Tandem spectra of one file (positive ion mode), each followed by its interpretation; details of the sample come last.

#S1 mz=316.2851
{"mz": [81.070, 83.086, 85.101, 88.076, 95.086, 97.101, 106.086, 109.101, 123.117, 245.227, 263.237], "intensity": [11, 8, 13, 42, 10, 8, 100, 8, 4, 6, 5], "annotation": ["C6H9+", "", "C6H13+", "C4H10NO+", "C7H11+", "C7H13+", "C4H12NO2+", "C8H13+", "C9H15+", "", ""]}
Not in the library, but it fragments like Thr-C14:0 (CCCCCCCCCCCCCC(=O)NC(C(=O)O)C(C)O) offset by -13.9793 = +H2 -O. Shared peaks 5, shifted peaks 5. So [M+H]+ of C18H37NO3. The scaffold is a hypothesis. It comes off at 9.6 min.

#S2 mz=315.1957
{"mz": [93.070, 107.086, 121.101, 161.096, 175.112, 195.117, 209.133, 213.128, 241.195, 251.180, 254.167, 269.190, 297.185, 315.196], "intensity": [14, 18, 38, 28, 16, 16, 17, 15, 23, 81, 14, 85, 28, 100], "annotation": ["C7H9+", "C8H11+", "C9H13+", "C11H13O+", "C12H15O+", "C15H15+", "C16H17+", "C15H17O+", "C18H25+ loss of C2H2O3", "C19H23+ loss of CH2O2 + H2O", "", "C19H25O+ loss of CH2O2", "C20H25O2+ loss of H2O", "precursor"]}
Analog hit: 7-hydroxy-1,4a-dimethyl-9-oxo-7-propan-2-yl-2,3,4,4b,5,6,10,10a-octahydrophenanthrene-1-carboxylic acid | CC(C)C1(O)C=C2C(=O)CC3C(C)(C(=O)O)CCCC3(C)C2CC1 | [M+H-H2O]+ | delta -2.0157 | -H2. (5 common, 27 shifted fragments) That gives C20H27O3+. Treat the relationship as a lead only. It comes off at 5.7 min.

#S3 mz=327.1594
{"mz": [91.054, 105.070, 107.086, 109.065, 119.049, 121.101, 131.086, 147.044, 149.096, 163.076, 179.071, 239.070, 257.081, 286.120], "intensity": [26, 27, 39, 25, 43, 25, 32, 25, 46, 26, 37, 26, 100, 71], "annotation": ["C7H7+", "C8H9+", "C8H11+", "C7H9O+", "C8H7O+", "C9H13+", "C10H11+", "C9H7O2+", "C10H13O+", "C10H11O2+", "C10H11O3+", "C15H11O3+ loss of C5H12O", "C15H13O4+ loss of C5H10", "C17H18O4+•"]}
The ion is C20H23O4+. It comes off at 8.1 min.

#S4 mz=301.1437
{"mz": [107.086, 115.039, 121.101, 131.086, 137.060, 149.096, 177.091, 209.117, 241.143, 269.138, 283.134, 283.170, 301.144], "intensity": [4, 10, 4, 6, 6, 25, 100, 11, 17, 9, 4, 5, 89], "annotation": ["C8H11+", "C5H7O3+", "C9H13+", "C10H11+", "C8H9O2+", "C10H13O+", "C11H13O2+", "C12H17O3+ loss of C6H4O", "", "", "C18H19O3+ loss of H2O", "", "precursor"]}
The ion is C18H21O4+. It comes off at 9.0 min.

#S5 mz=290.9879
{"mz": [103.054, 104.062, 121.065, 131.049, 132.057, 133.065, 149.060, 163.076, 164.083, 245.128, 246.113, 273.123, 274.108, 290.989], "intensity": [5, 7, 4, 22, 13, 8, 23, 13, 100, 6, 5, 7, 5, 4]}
Unassigned. It comes off at 3.8 min.

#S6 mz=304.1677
{"mz": [147.044, 175.016, 223.113, 231.078, 241.124, 287.136], "intensity": [6, 100, 14, 91, 5, 11], "annotation": ["", "C6H8O4P+", "", "C10H16O4P+ loss of C4H11N", "", ""]}
C14H27NO4P+; most likely C14H23O4P as [M+NH4]+. No structure assigned. It comes off at 8.1 min.
Structure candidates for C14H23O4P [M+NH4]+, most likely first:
dibutyl phenyl phosphate, CCCCOP(=O)(OCCCC)Oc1ccccc1 0.10
(2,4-ditert-butylphenyl) dihydrogen phosphate, CC(C)(C)c1ccc(OP(=O)(O)O)c(C(C)(C)C)c1 0.09
(3,5-ditert-butylphenyl) dihydrogen phosphate, CC(C)(C)c1cc(OP(=O)(O)O)cc(C(C)(C)C)c1 0.05
none of these 0.76

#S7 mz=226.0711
{"mz": [108.081, 109.065, 120.044, 126.091, 127.075, 137.060, 152.071, 166.086, 176.034, 194.045, 194.081, 208.061, 208.097, 226.071], "intensity": [6, 9, 4, 19, 4, 8, 7, 4, 13, 79, 4, 5, 14, 100], "annotation": ["C7H10N+", "C7H9O+", "C7H6NO+", "C7H12NO+ loss of C3O4", "C7H11O2+ loss of C3HNO3", "C8H9O2+ loss of C2H3NO3", "C8H10NO2+ loss of C2H2O3", "", "C9H6NO3+ loss of CH6O2", "C9H8NO4+ loss of CH4O", "", "C10H10NO4+ loss of H2O", "", "precursor"]}
C10H12NO5+; most likely C10H11NO5 as [M+H]+. No structure assigned. It comes off at 2.9 min.

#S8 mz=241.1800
{"mz": [81.070, 83.086, 93.070, 95.086, 97.065, 107.086, 109.101, 121.101, 135.117, 147.117, 163.148, 187.148, 191.180, 223.170], "intensity": [73, 39, 45, 100, 33, 67, 62, 83, 47, 61, 50, 57, 48, 99], "annotation": ["C6H9+", "C6H11+", "C7H9+", "C7H11+", "C6H9O+", "C8H11+", "C8H13+", "C9H13+", "C10H15+", "C11H15+ loss of C3H10O3", "C12H19+ loss of C2H6O3", "C14H19+ loss of 3 H2O", "", "C14H23O2+ loss of H2O"]}
Level 3: related to FA 18:2;O, with -C4H8 (-56.0626 Da). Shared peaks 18, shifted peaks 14. Formula C14H24O3, [M+H]+. The link is tentative. It comes off at 9.2 min.

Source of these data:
Source given for the study: environmental samples
MS platform: Q Exactive
Study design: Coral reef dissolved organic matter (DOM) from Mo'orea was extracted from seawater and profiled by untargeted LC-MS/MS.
Method: Q Exactive LC-MS/MS, PPL extract
Material: seawater DOM (PPL extract)
Setting: coral reef, Mo'orea
Data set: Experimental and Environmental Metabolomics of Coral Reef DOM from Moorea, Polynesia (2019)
